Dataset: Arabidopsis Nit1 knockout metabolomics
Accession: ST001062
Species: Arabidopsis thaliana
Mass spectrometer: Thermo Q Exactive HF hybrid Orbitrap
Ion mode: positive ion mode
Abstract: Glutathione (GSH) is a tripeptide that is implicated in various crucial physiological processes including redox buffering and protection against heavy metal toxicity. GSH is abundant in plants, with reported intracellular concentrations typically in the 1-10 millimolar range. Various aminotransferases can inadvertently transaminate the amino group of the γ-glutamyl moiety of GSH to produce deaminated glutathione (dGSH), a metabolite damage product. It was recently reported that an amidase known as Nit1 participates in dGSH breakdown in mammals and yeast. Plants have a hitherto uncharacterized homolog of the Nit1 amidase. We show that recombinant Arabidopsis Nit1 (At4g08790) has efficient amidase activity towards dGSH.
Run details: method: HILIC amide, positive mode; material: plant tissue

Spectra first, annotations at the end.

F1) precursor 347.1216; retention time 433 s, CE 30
160.871 | 19,
168.042 | 94 "C9H7NNaO+",
185.069 | 83 "C9H10N2NaO+",
193.231 | 20,
304.208 | 34,
347.122 | 999 "precursor"
F2) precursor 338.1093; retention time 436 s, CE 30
69.070 | 27,
85.028 | 20,
96.081 | 230 "C6H10N+",
103.039 | 24,
117.001 | 23,
127.039 | 28,
144.084 | 196 "C7H14NS+",
159.011 | 29,
176.056 | 999 "C7H14NS2+",
177.022 | 21,
338.109 | 186 "precursor"
F3) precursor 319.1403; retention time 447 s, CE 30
84.045 | 216 "C4H6NO+",
101.071 | 51 "C4H9N2O+",
130.050 | 393 "C5H8NO3+",
146.060 | 531 "C9H8NO+",
147.076 | 86 "C5H11N2O3+",
173.071 | 46 "C10H9N2O+",
174.055 | 594 "C10H8NO2+",
191.082 | 946 "C10H11N2O2+",
284.104 | 52 "C15H14N3O3+",
301.128 | 46,
302.115 | 291,
319.140 | 999 "precursor"
F4) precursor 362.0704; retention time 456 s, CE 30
71.049 | 19 "C4H7O+",
96.018 | 7,
120.042 | 12 "C5H7NNaO+",
136.019 | 34,
144.048 | 44 "C6H10NOS+",
151.025 | 11 "C5H11OS2+",
152.015 | 19 "C5H7NNaOS+",
156.046 | 29,
158.061 | 7,
166.030 | 12 "C6H9NNaOS+",
167.038 | 14 "C5H11O4S+",
169.047 | 12 "C6H10NaO4+",
173.007 | 170,
183.986 | 6,
184.040 | 31,
185.042 | 40,
200.018 | 219 "C6H11NNaOS2+",
201.019 | 15,
217.015 | 18 "C6H10NaO5S+",
219.030 | 24 "C6H12NaO5S+",
298.072 | 171 "C11H17NNaO5S+",
362.070 | 999 "precursor"
F5) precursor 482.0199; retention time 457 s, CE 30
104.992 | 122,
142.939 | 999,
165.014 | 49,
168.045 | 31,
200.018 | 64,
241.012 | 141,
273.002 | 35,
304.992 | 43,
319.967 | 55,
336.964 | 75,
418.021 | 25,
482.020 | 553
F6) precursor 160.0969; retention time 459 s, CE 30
53.039 | 19,
55.054 | 12,
61.011 | 21,
65.006 | 41,
67.054 | 48,
69.070 | 59,
70.065 | 232 "C4H8N+",
77.039 | 9,
79.054 | 22,
82.065 | 25 "C5H8N+",
88.076 | 11,
95.049 | 95,
96.081 | 209 "C6H10N+",
100.076 | 104 "C5H10NO+",
105.045 | 29,
114.055 | 34,
114.091 | 428 "C6H12NO+",
115.058 | 30,
124.076 | 9 "C7H10NO+",
142.086 | 95 "C7H12NO2+",
142.996 | 50,
160.097 | 999 "precursor"
F7) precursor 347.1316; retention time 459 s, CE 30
167.068 | 32 "C7H12NaO3+",
185.043 | 44 "C6H10NaO5+",
185.079 | 160 "C7H14NaO4+",
203.053 | 67 "C6H12NaO6+",
285.131 | 56 "C12H22NaO6+",
301.126 | 233 "C12H22NaO7+",
347.132 | 999 "precursor"
F8) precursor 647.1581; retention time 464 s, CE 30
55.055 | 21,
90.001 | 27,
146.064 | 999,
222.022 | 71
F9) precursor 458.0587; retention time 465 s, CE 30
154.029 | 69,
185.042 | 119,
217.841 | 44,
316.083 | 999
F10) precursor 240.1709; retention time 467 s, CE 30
72.081 | 999 "C4H10N+",
82.065 | 138 "C5H8N+",
84.081 | 106 "C5H10N+",
85.065 | 66 "C5H9O+",
110.097 | 49 "C7H12N+",
124.040 | 20,
125.107 | 21,
149.063 | 116,
179.154 | 254 "C11H19N2+",
195.069 | 126,
196.180 | 75 "C11H22N3+",
216.927 | 41,
223.144 | 256 "C12H19N2O2+",
240.171 | 349 "precursor"
F11) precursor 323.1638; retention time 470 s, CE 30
84.045 | 189 "C4H6NO+",
84.081 | 999 "C5H10N+",
102.055 | 53 "C4H8NO2+",
130.086 | 115 "C6H12NO2+",
142.086 | 21,
213.124 | 146 "C10H17N2O3+",
231.134 | 431 "C10H19N2O4+",
241.155 | 176 "C12H21N2O3+",
259.165 | 502 "C12H23N2O4+",
305.154 | 69,
323.163 | 515 "precursor"
F12) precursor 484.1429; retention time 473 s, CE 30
143.032 | 405 "C4H8NaO4+",
185.042 | 137 "C6H10NaO5+",
202.048 | 109 "C9H9NNaO3+",
215.235 | 34,
322.090 | 386 "C13H17NNaO7+",
364.099 | 15,
484.143 | 999 "precursor"
F13) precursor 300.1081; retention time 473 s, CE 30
55.032 | 27,
57.034 | 34,
61.029 | 66,
69.034 | 32 "C4H5O+",
73.028 | 35,
85.029 | 439 "C4H5O2+",
94.065 | 55,
97.028 | 63,
103.039 | 244,
118.065 | 396 "C8H8N+",
120.044 | 175 "C7H6NO+",
127.039 | 71,
136.076 | 70,
138.055 | 999 "C7H8NO2+",
144.044 | 264 "C9H6NO+",
145.050 | 31,
148.039 | 42,
150.055 | 476 "C8H8NO2+",
154.050 | 135,
160.076 | 47,
162.055 | 855 "C9H8NO2+",
174.056 | 114,
180.066 | 898 "C9H10NO3+",
192.066 | 39,
195.952 | 31,
204.065 | 451 "C11H10NO3+",
216.067 | 97,
228.066 | 44,
246.076 | 408 "C13H12NO4+",
255.097 | 60,
264.086 | 353,
282.098 | 221,
300.108 | 43 "precursor"
F14) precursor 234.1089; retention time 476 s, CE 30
74.071 | 120,
102.066 | 999 "C3H8N3O+",
126.091 | 38,
127.050 | 70 "C5H7N2O2+",
133.050 | 23,
172.097 | 72,
217.083 | 25,
234.109 | 211 "precursor"
F15) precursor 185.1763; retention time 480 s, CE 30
58.065 | 39,
70.065 | 234 "C4H8N+",
72.081 | 359 "C4H10N+",
84.081 | 255 "C5H10N+",
89.107 | 999 "C4H13N2+",
98.096 | 50 "C6H12N+",
115.123 | 135 "C6H15N2+",
141.139 | 68 "C8H17N2+",
149.071 | 45,
158.165 | 563 "C8H20N3+",
167.081 | 44
F16) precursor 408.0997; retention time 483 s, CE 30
61.029 | 41 "C2H5O2+",
69.034 | 64 "C4H5O+",
73.028 | 31,
81.034 | 24,
85.029 | 999 "C4H5O2+",
91.039 | 68 "C3H7O3+",
97.029 | 193 "C5H5O2+",
99.044 | 36,
103.039 | 36,
109.029 | 72 "C6H5O2+",
127.039 | 347 "C6H7O3+",
145.050 | 779 "C6H9O4+",
163.060 | 383,
192.999 | 40,
229.020 | 34,
307.100 | 41,
325.115 | 21
F17) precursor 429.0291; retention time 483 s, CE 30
283.025 | 18 "C7H16KO7S+",
388.110 | 15,
429.029 | 999 "precursor"
F18) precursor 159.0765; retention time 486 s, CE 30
54.042 | 9,
72.045 | 16 "C3H6NO+",
72.081 | 17,
83.060 | 27 "C4H7N2+",
84.045 | 20 "C4H6NO+",
95.049 | 10,
96.052 | 44,
99.055 | 8 "C4H7N2O+",
100.039 | 8 "C4H6NO2+",
106.048 | 22,
113.071 | 312 "C5H9N2O+",
117.066 | 29 "C4H9N2O2+",
142.004 | 33,
159.077 | 999 "precursor"

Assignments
F1 (347.1216): The ion is C15H20N2NaO6+. This ion alone may not settle the call.
F2 (338.1093): The ion is C13H24NO5S2+.
F3 (319.1403): The ion is C15H19N4O4+.
F4 (362.0704): C12H21NNaO6S2+; most likely C12H21NO6S2 as [M+Na]+. No structure assigned.
Ranked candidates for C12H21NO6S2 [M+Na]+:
C[S+]([O-])C=CCCC(=N)SC1OC(CO)C(O)C(O)C1O (in silico): 16%
CSC=CCCC(=NO)SC1OC(CO)C(O)C(O)C1O: 7%
not listed: 77%
F5 (482.0199): Unassigned.
F6 (160.0969): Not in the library, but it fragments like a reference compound (CC(NC(C(=O)O)C(C)O)C(=O)O) offset by -31.9898 = -O2. So [M+H]+ of C7H13NO3. The scaffold is a hypothesis.
F7 (347.1316): C13H24NaO9+; most likely C13H24O9 as [M+Na]+. No structure assigned.
Ranked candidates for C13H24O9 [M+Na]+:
O=C(O)C(O)CCCCCOC1OC(CO)C(O)C(O)C1O (in silico): 11%
not listed: 89%
F8 (647.1581): Unassigned.
F9 (458.0587): No confident match or formula.
F10 (240.1709): C12H22N3O2+; most likely C12H21N3O2 as [M+H]+. No structure assigned.
Ranked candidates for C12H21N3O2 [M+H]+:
NCCCCNCCCn1cccc1C(=O)O (in silico): 14%
not listed: 86%
F11 (323.1638): Best ion formula, uncertain: C13H27N2O5S+. Class: Carboxylic acids and derivatives.
F12 (484.1429): C19H27NNaO12+; most likely C19H27NO12 as [M+Na]+. No structure assigned.
F13 (300.1081): C13H17NO7, [M+H]+: N-(4-carboxyphenyl)hexopyranosylamine or an isomer (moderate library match). O=C(O)c1ccc(NC2OC(CO)C(O)C(O)C2O)cc1
F14 (234.1089): C8H16N3O5+; most likely C8H15N3O5 as [M+H]+. No structure assigned.
F15 (185.1763): C9H21N4+; most likely C9H20N4 as [M+H]+. No structure assigned. Class: Organonitrogen compounds.
F16 (408.0997): C12H26NO10S2+; most likely C12H22O10S2 as [M+NH4]+. No structure assigned.
Ranked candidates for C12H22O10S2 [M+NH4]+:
OCC1OC(SSC2OC(CO)C(O)C(O)C2O)C(O)C(O)C1O: 34%
OCC1OC(OC2C(CO)OC(SS)C(O)C2O)C(O)C(O)C1O (in silico): 4%
OCC1OC(OC2C(SS)OC(CO)C(O)C2O)C(O)C(O)C1O (in silico): 3%
not listed: 59%
F17 (429.0291): C12H22KO10S2+; most likely C12H22O10S2 as [M+K]+. No structure assigned. This ion alone may not settle the call.
F18 (159.0765): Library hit: 5-hydroxyectoine; C6H10N2O3; [M+H]+; CC1=NC(C(=O)O)C(O)CN1.
